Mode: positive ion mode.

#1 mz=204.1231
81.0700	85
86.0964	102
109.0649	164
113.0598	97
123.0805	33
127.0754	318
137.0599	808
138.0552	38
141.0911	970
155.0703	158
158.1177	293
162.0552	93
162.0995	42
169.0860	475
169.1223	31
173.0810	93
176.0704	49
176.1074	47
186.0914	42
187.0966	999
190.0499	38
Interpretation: Fragments: 187.0966 C9H15O4+, 169.0860 C9H13O3+, 141.0911 C8H13O2+, 137.0599 C8H9O2+. The ion is C9H18NO4+. (p = 1.00). RT = 11.4 min

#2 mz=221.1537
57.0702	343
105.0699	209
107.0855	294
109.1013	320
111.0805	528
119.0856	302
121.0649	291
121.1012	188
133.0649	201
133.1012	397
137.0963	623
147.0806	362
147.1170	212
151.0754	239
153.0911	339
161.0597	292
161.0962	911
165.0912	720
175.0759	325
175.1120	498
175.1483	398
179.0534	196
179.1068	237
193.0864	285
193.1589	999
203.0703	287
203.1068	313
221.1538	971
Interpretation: Fragment formulas: 193.1589 C13H21O+, 175.1120 C12H15O+, 165.0912 C10H13O2+, 161.0962 C11H13O+, 137.0963 C9H13O+, 111.0805 C7H11O+. The ion is C14H21O2+. (p = 1.00). RT = 11.5 min

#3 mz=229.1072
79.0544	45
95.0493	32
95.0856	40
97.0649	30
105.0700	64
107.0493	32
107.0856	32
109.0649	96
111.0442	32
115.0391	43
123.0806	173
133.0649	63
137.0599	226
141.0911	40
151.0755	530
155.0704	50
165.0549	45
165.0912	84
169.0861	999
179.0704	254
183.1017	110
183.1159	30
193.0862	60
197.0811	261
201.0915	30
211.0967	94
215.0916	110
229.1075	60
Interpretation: Main product ions: 197.0811 C10H13O4+, 179.0704 C10H11O3+, 169.0861 C9H13O3+, 151.0755 C9H11O2+, 137.0599 C8H9O2+, 123.0806 C8H11O+. The ion is C11H17O5+. (p = 1.00). RT = 11.5 min

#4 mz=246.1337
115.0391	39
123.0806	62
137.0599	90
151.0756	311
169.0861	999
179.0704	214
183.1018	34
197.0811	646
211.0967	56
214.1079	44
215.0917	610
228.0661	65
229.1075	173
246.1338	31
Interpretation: The ion is C11H20NO5+. (p = 1.00). RT = 11.5 min

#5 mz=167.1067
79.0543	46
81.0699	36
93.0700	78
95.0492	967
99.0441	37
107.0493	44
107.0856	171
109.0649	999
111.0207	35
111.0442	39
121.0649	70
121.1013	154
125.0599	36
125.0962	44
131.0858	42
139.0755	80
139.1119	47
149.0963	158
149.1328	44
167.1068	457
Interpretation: Main product ions: 149.0963 C10H13O+, 139.0755 C8H11O2+, 121.1013 C9H13+, 109.0649 C7H9O+, 107.0856 C8H11+, 95.0492 C6H7O+. The ion is C10H15O2+. (p = 1.00). RT = 11.6 min

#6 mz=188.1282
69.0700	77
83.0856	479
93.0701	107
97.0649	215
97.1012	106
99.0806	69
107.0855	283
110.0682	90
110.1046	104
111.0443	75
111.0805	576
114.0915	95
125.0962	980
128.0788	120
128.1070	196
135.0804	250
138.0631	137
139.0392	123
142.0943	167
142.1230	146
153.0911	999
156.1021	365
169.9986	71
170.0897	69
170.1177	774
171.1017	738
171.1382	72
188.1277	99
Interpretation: Main product ions: 153.0911 C9H13O2+, 125.0962 C8H13O+. The ion is C9H18NO3+. (p = 1.00). RT = 11.6 min

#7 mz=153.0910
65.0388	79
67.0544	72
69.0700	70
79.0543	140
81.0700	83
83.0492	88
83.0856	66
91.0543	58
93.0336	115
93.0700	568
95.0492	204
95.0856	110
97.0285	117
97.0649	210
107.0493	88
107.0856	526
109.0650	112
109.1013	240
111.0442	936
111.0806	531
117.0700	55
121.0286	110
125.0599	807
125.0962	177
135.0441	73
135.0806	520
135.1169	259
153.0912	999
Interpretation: Fragment formulas: 135.0806 C9H11O+, 125.0599 C7H9O2+, 111.0806 C7H11O+, 111.0442 C6H7O2+, 107.0856 C8H11+, 93.0700 C7H9+. The ion is C9H13O2+. (p = 1.00). RT = 11.6 min

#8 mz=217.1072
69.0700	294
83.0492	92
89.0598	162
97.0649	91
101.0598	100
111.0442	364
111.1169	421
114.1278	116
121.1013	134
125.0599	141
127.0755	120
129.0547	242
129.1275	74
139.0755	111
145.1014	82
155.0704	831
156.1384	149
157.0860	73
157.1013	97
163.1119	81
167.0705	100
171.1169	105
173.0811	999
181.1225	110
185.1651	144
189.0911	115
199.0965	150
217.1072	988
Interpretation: Peaks explained: 173.0811 C8H13O4+, 155.0704 C8H11O3+, 111.1169 C8H15+, 111.0442 C6H7O2+. Ion formula probably C10H17O5+. (p = 0.69). RT = 11.6 min

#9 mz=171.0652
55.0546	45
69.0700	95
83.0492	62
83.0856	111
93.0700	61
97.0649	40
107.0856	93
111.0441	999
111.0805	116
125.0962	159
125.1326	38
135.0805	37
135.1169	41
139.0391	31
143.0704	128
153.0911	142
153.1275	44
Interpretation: Main product ions: 143.0704 C7H11O3+, 111.0441 C6H7O2+, 83.0856 C6H11+, 69.0700 C5H9+. Ion C8H11O4+, likely [M+H]+ of C8H10O4; structure open. (p = 0.90). RT = 11.6 min

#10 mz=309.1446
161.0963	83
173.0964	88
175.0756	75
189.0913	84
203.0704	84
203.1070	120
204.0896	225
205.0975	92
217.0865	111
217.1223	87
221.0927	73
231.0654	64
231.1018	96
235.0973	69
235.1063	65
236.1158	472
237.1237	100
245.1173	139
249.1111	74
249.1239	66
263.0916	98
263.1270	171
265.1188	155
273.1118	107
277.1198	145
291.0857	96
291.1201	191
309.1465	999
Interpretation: Fragment formulas: 265.1188 C13H17N2O4+, 217.0865 C13H13O3+, 203.1070 C13H15O2+. The ion is C15H21N2O5+. (p = 0.91). RT = 11.7 min

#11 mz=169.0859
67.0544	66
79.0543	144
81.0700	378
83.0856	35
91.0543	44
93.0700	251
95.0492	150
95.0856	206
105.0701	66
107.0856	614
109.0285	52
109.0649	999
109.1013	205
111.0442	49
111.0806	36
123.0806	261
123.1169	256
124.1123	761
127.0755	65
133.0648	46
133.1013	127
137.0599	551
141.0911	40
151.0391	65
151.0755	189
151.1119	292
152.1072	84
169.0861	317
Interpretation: Fragments: 137.0599 C8H9O2+, 109.0649 C7H9O+, 107.0856 C8H11+. The ion is C9H13O3+. (p = 1.00). RT = 11.7 min

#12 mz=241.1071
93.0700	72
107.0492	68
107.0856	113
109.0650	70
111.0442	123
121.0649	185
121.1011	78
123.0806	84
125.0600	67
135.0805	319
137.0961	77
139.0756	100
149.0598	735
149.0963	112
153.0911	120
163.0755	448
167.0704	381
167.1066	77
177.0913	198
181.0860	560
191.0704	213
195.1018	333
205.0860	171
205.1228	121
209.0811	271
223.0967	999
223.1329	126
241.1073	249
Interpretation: Fragment formulas: 223.0967 C12H15O4+, 195.1018 C11H15O3+, 181.0860 C10H13O3+, 167.0704 C9H11O3+, 163.0755 C10H11O2+, 149.0598 C9H9O2+. The ion is C12H17O5+. (p = 1.00). RT = 11.7 min

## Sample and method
Listed for the study as a whole: Synechococcus, environmental samples
Mass spectrometer: Q Exactive HF
Preparation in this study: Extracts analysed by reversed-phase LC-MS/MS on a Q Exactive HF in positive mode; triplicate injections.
Sample metadata: material: marine dissolved organic matter; method: positive mode LC-MS/MS, Q Exactive HF
Project: DOM Interlab-LCMS 2021 - Lab24
